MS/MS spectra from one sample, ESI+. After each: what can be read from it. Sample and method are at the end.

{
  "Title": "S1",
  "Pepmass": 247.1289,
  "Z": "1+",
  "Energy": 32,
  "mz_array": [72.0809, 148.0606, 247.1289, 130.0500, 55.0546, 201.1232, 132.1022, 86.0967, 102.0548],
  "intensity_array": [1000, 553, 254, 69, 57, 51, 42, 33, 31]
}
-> Val-Glu, C10H18N2O5, [M+H]+, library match (level 2). SMILES CC(C)C(N)C(=O)NC(CCC(=O)O)C(=O)O. Retention 4.4 min.
Fragment ions: 247.1289 C10H19N2O5+ precursor | 148.0606 C5H10NO4+ (piece *NC(CCC(=O)O)C(=O)O) | 130.0500 C5H8NO3+ (loss of C5H11NO2) | 102.0548 C4H8NO2+ (loss of C6H11NO3) | 72.0809 C4H10N+ valine immonium | 55.0546 C4H7+ (loss of C6H12N2O5)

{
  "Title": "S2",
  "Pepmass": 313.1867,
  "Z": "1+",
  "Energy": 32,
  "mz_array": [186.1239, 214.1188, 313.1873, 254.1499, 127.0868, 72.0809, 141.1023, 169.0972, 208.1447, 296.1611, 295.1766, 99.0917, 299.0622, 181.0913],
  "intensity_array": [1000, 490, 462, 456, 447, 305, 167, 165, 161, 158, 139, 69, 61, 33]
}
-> Ion formula C14H25N4O4+; adduct and structure open. Retention 4.4 min.
Fragment ions: 313.1873 C14H25N4O4+ precursor | 296.1611 C14H22N3O4+ (loss of NH3) | 295.1766 C14H23N4O3+ (loss of H2O) | 254.1499 C12H20N3O3+ (loss of C2H5NO) | 214.1188 C9H16N3O3+ (loss of C5H9NO) | 208.1447 C11H18N3O+ (loss of C3H7NO3) | 186.1239 C8H16N3O2+ (loss of C6H9NO2) | 169.0972 C8H13N2O2+ (loss of C6H12N2O2) | 141.1023 C7H13N2O+ (loss of C7H12N2O3) | 127.0868 C6H11N2O+ (loss of C8H14N2O3) | 99.0917 C5H11N2+ | 72.0809 C4H10N+

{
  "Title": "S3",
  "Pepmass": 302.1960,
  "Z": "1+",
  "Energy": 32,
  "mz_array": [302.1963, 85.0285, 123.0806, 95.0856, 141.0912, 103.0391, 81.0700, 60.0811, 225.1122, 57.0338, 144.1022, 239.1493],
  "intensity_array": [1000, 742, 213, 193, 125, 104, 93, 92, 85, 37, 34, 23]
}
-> Level 3: CAR 8:1;O | C15H27NO5 | [M+H]+. Retention 4.4 min.
Fragment ions: 302.1963 C15H28NO5+ precursor | 225.1122 C12H17O4+ (loss of C3H11NO) | 144.1022 C7H14NO2+ (loss of C8H14O3) | 141.0912 C8H13O2+ (loss of C7H15NO3) | 123.0806 C8H11O+ (loss of C7H17NO4) | 103.0391 C4H7O3+ (loss of C11H21NO2) | 95.0856 C7H11+ | 85.0285 C4H5O2+ | 81.0700 C6H9+ | 60.0811 C3H10N+ | 57.0338 C3H5O+

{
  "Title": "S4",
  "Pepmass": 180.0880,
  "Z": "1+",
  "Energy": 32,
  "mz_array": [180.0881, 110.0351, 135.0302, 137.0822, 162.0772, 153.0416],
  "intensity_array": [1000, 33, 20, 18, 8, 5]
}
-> Ion formula C7H10N5O+; adduct and structure open. Retention 4.4 min.
Fragment ions: 180.0881 C7H10N5O+ precursor | 162.0772 C7H8N5+ (loss of H2O) | 137.0822 C6H9N4+ (loss of HNCO) | 135.0302 C5H3N4O+ (loss of C2H7N) | 110.0351 C4H4N3O+ (loss of C3H6N2)

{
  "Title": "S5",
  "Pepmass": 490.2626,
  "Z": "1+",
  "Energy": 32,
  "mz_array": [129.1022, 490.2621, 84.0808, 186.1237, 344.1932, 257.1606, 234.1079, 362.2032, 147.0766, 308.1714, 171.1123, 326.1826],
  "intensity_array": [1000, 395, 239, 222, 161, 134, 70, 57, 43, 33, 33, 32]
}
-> Likely formula C19H35N7O8 ([M+H]+, ion C19H36N7O8+). Retention 4.4 min.
Fragment ions: 490.2621 C19H36N7O8+ precursor | 362.2032 C14H28N5O6+ (loss of C5H8N2O2) | 344.1932 C14H26N5O5+ (loss of C5H10N2O3) | 257.1606 C11H21N4O3+ | 234.1079 C8H16N3O5+ | 186.1237 C8H16N3O2+ | 147.0766 C5H11N2O3+ | 129.1022 C6H13N2O+ | 84.0808 C5H10N+

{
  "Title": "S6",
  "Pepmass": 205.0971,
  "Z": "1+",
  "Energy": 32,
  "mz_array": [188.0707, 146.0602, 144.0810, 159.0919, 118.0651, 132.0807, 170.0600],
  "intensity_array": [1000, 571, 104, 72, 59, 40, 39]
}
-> [M+H]+, C11H12N2O2, c1ccc2[nH]cc(CC(N)C(=O)O)c2c1, Tryptophan [level 2] Could also be O=C(O)CNCc1c[nH]c2ccccc12. Retention 4.4 min.
Fragment ions: 188.0707 C11H10NO2+ (loss of NH3) | 170.0600 C11H8NO+ (loss of H2O + NH3) | 159.0919 C10H11N2+ (loss of CH2O2) | 146.0602 C9H8NO+ (loss of C2H5NO) | 144.0810 C10H10N+ (loss of CH3NO2) | 132.0807 C9H10N+ (loss of C2H3NO2) | 118.0651 C8H8N+ (loss of C3H5NO2)

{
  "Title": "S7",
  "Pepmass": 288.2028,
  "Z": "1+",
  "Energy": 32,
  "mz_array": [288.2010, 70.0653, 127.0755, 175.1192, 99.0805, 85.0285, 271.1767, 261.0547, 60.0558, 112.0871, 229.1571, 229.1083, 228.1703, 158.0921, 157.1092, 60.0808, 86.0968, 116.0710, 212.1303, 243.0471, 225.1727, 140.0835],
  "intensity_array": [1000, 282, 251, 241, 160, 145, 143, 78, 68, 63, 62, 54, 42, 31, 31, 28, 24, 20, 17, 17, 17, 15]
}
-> C12H25N5O3, [M+H]+: 2-(2-amino-5-carbamimidamidopentanamido)-3-methylpentanoic acid or an isomer (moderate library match). CCC(C)C(NC(=O)C(N)CCCN=C(N)N)C(=O)O. Retention 4.5 min.
Fragment ions: 288.2010 C12H26N5O3+ precursor | 271.1767 C12H23N4O3+ (loss of NH3) | 228.1703 C11H22N3O2+ (loss of CH4N2O) | 175.1192 C6H15N4O2+ (loss of C6H11NO) | 158.0921 C6H12N3O2+ (loss of C6H14N2O) | 157.1092 C6H13N4O+ (loss of C6H13NO2) | 116.0710 C5H10NO2+ (loss of C7H16N4O) | 112.0871 C5H10N3+ (loss of C7H16N2O3) | 86.0968 C5H12N+ | 70.0653 C4H8N+

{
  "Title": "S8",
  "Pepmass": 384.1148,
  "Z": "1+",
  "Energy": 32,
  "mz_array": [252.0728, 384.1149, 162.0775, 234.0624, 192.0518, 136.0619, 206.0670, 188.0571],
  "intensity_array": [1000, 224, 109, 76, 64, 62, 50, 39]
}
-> Neutral formula C14H17N5O8 ([M+H]+); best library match S-N6-succinyladenosine, SMILES O=C(O)CC(Nc1ncnc2c1ncn2C1OC(CO)C(O)C1O)C(=O)O. Retention 4.5 min.
Fragment ions: 384.1149 C14H18N5O8+ precursor | 252.0728 C9H10N5O4+ (piece *n1cnc2c(NC(CC(=O)O)C(=O)O)ncnc21) | 234.0624 C9H8N5O3+ (loss of C5H10O5) | 192.0518 C7H6N5O2+ (loss of C7H12O6) | 188.0571 C8H6N5O+ (loss of C6H12O7) | 162.0775 C7H8N5+ | 136.0619 C5H6N5+ protonated adenine

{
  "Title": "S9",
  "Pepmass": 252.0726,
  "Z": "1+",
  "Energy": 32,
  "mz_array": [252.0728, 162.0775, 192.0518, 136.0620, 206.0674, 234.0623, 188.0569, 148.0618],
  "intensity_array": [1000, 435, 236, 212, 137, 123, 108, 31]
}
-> Ion formula C9H10N5O4+; adduct and structure open. Likely class: Carboxylic acids and derivatives. Retention 4.5 min.
Fragment ions: 252.0728 C9H10N5O4+ precursor | 234.0623 C9H8N5O3+ (loss of H2O) | 206.0674 C8H8N5O2+ (loss of CH2O2) | 192.0518 C7H6N5O2+ (loss of C2H4O2) | 188.0569 C8H6N5O+ (loss of CH2O2 + H2O) | 162.0775 C7H8N5+ (loss of C2H2O4) | 148.0618 C6H6N5+ (loss of C3H4O4) | 136.0620 C5H6N5+ (loss of C4H4O4)

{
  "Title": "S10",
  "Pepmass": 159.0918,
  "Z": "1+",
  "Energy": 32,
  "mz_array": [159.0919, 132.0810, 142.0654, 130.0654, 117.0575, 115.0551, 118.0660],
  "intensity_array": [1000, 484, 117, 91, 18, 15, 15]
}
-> Likely formula C10H10N2 ([M+H]+, ion C10H11N2+). Retention 4.5 min.
Structure candidates for C10H10N2 [M+H]+, most likely first: 1,2,3,4-tetrahydropyrrolo[2,3-b]indole, c1ccc2c3c([nH]c2c1)NCC3 0.15 | none of these 0.85
Fragment ions: 159.0919 C10H11N2+ precursor | 142.0654 C10H8N+ (loss of NH3) | 132.0810 C9H10N+ (loss of HCN) | 130.0654 C9H8N+ (loss of CH3N)

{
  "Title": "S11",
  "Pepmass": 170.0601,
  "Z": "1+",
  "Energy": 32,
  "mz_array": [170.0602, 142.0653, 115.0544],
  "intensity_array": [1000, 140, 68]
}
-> Ion formula C11H8NO+; adduct and structure open. Retention 4.5 min.
Structure candidates, most likely first: 3-amino-2-naphthoic acid, Nc1cc2ccccc2cc1C(=O)O as [M+H-H2O]+ 0.13 | Indoleacrylic acid, O=C(O)C=Cc1c[nH]c2ccccc12 as [M+H-H2O]+ 0.04 | pyrrolo[1,2-a]indol-4-one, O=C1c2ccccc2-n2cccc21 as [M+H]+ 0.04 | 2H-indeno[1,2-c]pyrrol-4-one, O=C1c2ccccc2-c2c[nH]cc21 as [M+H]+ 0.03 | 1H-indeno[1,2-b]pyrrol-4-one, O=C1c2ccccc2-c2[nH]ccc21 as [M+H]+ 0.03 | none of these 0.73
Fragment ions: 170.0602 C11H8NO+ precursor | 142.0653 C10H8N+ (loss of CO) | 115.0544 C9H7+ (loss of C2HNO)

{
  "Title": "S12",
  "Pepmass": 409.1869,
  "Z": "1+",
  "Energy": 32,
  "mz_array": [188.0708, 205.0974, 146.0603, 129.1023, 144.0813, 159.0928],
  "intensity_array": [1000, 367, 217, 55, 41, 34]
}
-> Ion formula C22H25N4O4+; adduct and structure open. Retention 4.5 min.
Structure candidates for C11H12N2O2 [2M+H]+, most likely first: Tryptophan, NC(Cc1c[nH]c2ccccc12)C(=O)O 0.30 | none of these 0.70
Fragment ions: 205.0974 C11H13N2O2+ | 188.0708 C11H10NO2+ | 146.0603 C9H8NO+ | 144.0813 C10H10N+ | 129.1023 C6H13N2O+

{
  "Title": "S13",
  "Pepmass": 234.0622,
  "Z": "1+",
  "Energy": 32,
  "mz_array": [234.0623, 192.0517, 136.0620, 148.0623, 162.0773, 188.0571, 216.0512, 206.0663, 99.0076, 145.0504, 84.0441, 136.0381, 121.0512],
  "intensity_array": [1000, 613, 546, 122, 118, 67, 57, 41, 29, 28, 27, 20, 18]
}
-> Ion formula C9H8N5O3+; adduct and structure open. Retention 4.5 min.
Fragment ions: 234.0623 C9H8N5O3+ precursor | 216.0512 C9H6N5O2+ (loss of H2O) | 192.0517 C7H6N5O2+ (loss of C2H2O) | 188.0571 C8H6N5O+ (loss of CH2O2) | 162.0773 C7H8N5+ (loss of C2O3) | 148.0623 C6H6N5+ (loss of C3H2O3) | 145.0504 C7H5N4+ (loss of C2H3NO3) | 136.0620 C5H6N5+ (loss of C4H2O3) | 99.0076 C4H3O3+ (loss of C5H5N5)

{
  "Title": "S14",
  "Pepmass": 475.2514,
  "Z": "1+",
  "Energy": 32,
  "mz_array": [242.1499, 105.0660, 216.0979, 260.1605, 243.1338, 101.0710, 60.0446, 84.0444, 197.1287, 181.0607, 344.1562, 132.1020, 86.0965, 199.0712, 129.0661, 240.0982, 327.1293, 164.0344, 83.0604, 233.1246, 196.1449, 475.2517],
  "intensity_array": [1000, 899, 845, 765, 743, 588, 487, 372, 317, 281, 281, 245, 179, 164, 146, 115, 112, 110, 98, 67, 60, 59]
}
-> Likely formula C19H34N6O8 ([M+H]+, ion C19H35N6O8+). Retention 4.5 min.
Structure candidates for C19H34N6O8 [M+H]+, most likely first: CC(C)CC(NC(=O)C(CCC(N)=O)NC(=O)C(CCC(N)=O)NC(=O)C(N)CO)C(=O)O (in silico) 0.13 | none of these 0.87
Fragment ions: 475.2517 C19H35N6O8+ precursor | 344.1562 C13H22N5O6+ (loss of C6H13NO2) | 327.1293 C13H19N4O6+ (loss of C6H16N2O2) | 260.1605 C11H22N3O4+ | 243.1338 C11H19N2O4+ | 242.1499 C11H20N3O3+ | 240.0982 C10H14N3O4+ | 233.1246 C8H17N4O4+ | 216.0979 C8H14N3O4+ | 199.0712 C8H11N2O4+ | 197.1287 C10H17N2O2+ | 196.1449 C10H18N3O+ | 181.0607 C8H9N2O3+ | 164.0344 C8H6NO3+ | 132.1020 C6H14NO2+ | 129.0661 C5H9N2O2+ | 105.0660 C3H9N2O2+ | 101.0710 C4H9N2O+ | 86.0965 C5H12N+ | 84.0444 C4H6NO+ | 83.0604 C4H7N2+ | 60.0446 C2H6NO+

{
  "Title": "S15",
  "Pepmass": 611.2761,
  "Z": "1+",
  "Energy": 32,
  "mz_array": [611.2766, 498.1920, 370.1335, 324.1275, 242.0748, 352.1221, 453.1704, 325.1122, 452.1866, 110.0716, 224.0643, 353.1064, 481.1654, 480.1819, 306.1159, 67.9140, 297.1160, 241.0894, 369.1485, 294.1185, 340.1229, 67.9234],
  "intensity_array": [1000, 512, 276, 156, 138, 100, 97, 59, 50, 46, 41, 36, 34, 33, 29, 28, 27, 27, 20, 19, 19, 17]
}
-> Likely formula C23H40N8O10 ([M+Na]+, ion C23H40N8NaO10+). Retention 4.5 min.
Fragment ions: 611.2766 C23H40N8NaO10+ precursor | 498.1920 C17H29N7NaO9+ (loss of C6H11NO) | 481.1654 C17H26N6NaO9+ (loss of C6H14N2O) | 480.1819 C17H27N7NaO8+ (loss of C6H13NO2) | 452.1866 C16H27N7NaO7+ (loss of C7H13NO3) | 370.1335 C12H21N5NaO7+ | 297.1160 C7H17N6O7+ | 242.0748 C7H13N3NaO5+ | 224.0643 C7H11N3NaO4+ | 110.0716 C5H8N3+

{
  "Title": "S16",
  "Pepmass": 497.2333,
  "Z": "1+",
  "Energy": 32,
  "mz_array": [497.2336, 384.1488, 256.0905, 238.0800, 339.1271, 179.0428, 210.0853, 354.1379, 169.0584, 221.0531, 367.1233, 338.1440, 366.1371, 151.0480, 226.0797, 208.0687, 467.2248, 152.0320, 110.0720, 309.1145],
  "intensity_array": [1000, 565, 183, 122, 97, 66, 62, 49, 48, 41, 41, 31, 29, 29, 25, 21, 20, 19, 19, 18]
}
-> Likely formula C19H34N6O8 ([M+Na]+, ion C19H34N6NaO8+). Retention 4.5 min.
Fragment ions: 497.2336 C19H34N6NaO8+ precursor | 384.1488 C13H23N5NaO7+ (loss of C6H11NO) | 367.1233 C13H20N4NaO7+ (loss of C6H14N2O) | 354.1379 C12H21N5NaO6+ (loss of C7H13NO2) | 338.1440 C12H21N5NaO5+ (loss of C7H13NO3) | 256.0905 C8H15N3NaO5+ | 238.0800 C8H13N3NaO4+ | 226.0797 C7H13N3NaO4+ | 221.0531 C8H10N2NaO4+ | 210.0853 C7H13N3NaO3+ | 179.0428 C6H8N2NaO3+ | 169.0584 C5H10N2NaO3+ | 151.0480 C5H8N2NaO2+

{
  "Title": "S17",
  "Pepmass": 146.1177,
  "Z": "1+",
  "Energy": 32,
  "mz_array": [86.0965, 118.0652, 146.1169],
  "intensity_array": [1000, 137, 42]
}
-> Ion formula C7H16NO2+; adduct and structure open. Retention 4.6 min.
Fragment ions: 146.1169 C7H16NO2+ precursor | 86.0965 C5H12N+ (loss of C2H4O2)

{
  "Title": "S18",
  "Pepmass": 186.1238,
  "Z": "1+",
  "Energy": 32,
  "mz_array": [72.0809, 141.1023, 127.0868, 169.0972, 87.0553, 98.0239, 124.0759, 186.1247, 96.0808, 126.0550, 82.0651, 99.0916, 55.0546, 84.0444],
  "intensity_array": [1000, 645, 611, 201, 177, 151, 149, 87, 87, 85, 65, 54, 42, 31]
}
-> Tentative composition C8H16N3O2+. Retention 4.6 min.
Fragment ions: 186.1247 C8H16N3O2+ precursor | 169.0972 C8H13N2O2+ (loss of NH3) | 141.1023 C7H13N2O+ (loss of CH3NO) | 127.0868 C6H11N2O+ (loss of C2H5NO) | 126.0550 C6H8NO2+ (loss of C2H8N2) | 124.0759 C7H10NO+ (loss of CH6N2O) | 99.0916 C5H11N2+ (loss of C3H5NO2) | 98.0239 C4H4NO2+ (loss of C4H12N2) | 96.0808 C6H10N+ (loss of C2H6N2O2) | 87.0553 C3H7N2O+ (loss of C5H9NO) | 82.0651 C5H8N+ (loss of C3H8N2O2) | 72.0809 C4H10N+ (loss of C4H6N2O2) | 55.0546 C4H7+ (loss of C4H9N3O2)

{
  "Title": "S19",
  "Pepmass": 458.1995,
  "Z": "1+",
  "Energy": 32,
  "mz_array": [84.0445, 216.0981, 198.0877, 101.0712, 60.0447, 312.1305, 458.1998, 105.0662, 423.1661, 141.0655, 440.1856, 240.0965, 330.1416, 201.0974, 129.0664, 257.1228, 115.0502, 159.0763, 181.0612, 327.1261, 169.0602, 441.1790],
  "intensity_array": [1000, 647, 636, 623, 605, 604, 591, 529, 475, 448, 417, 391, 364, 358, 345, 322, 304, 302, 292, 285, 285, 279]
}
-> Likely formula C17H27N7O8 ([M+H]+, ion C17H28N7O8+). Retention 4.6 min.
Fragment ions: 458.1998 C17H28N7O8+ precursor | 330.1416 C12H20N5O6+ (loss of C5H8N2O2) | 327.1261 C8H19N6O8+ (loss of C9H9N) | 312.1305 C12H18N5O5+ (loss of C5H10N2O3) | 257.1228 C9H21O8+ | 240.0965 C8H12N6O3+• | 216.0981 C8H14N3O4+ | 198.0877 C8H12N3O3+ | 181.0612 C8H9N2O3+ | 169.0602 C7H9N2O3+ | 159.0763 C6H11N2O3+ | 141.0655 C6H9N2O2+ | 129.0664 C5H9N2O2+ | 115.0502 C4H7N2O2+ | 105.0662 C3H9N2O2+ | 101.0712 C4H9N2O+ | 84.0445 C4H6NO+ | 60.0447 C2H6NO+

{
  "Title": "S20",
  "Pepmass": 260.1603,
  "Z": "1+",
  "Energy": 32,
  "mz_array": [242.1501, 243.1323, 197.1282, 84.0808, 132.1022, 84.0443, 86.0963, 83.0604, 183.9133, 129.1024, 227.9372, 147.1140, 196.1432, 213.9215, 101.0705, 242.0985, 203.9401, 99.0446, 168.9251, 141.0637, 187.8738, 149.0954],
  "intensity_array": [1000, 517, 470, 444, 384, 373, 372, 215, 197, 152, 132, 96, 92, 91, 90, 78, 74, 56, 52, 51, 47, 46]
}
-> Ion formula C11H22N3O4+; adduct and structure open. May be an in-source fragment of S14. Retention 4.6 min.
Fragment ions: 242.1501 C11H20N3O3+ (loss of H2O) | 197.1282 C10H17N2O2+ (loss of CH5NO2) | 149.0954 C10H13O+ (loss of CH9N3O3) | 132.1022 C6H14NO2+ (loss of C5H8N2O2) | 129.1024 C6H13N2O+ (loss of C5H9NO3) | 101.0705 C4H9N2O+ (loss of C7H13NO3) | 99.0446 C5H7O2+ (loss of C6H15N3O2) | 86.0963 C5H12N+ (loss of C6H10N2O4) | 84.0808 C5H10N+ (loss of C6H12N2O4) | 84.0443 C4H6NO+ (loss of C7H16N2O3) | 83.0604 C4H7N2+ (loss of C7H15NO4)

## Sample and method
Species: Homo sapiens
Acquired on: Thermo Q Exactive HF-X Orbitrap
Preparation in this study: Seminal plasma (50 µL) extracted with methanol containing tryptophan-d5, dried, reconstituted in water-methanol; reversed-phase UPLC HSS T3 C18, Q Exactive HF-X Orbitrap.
Material: seminal plasma
Birth outcome: Not-live birth
Clinical group: low semen quality
Run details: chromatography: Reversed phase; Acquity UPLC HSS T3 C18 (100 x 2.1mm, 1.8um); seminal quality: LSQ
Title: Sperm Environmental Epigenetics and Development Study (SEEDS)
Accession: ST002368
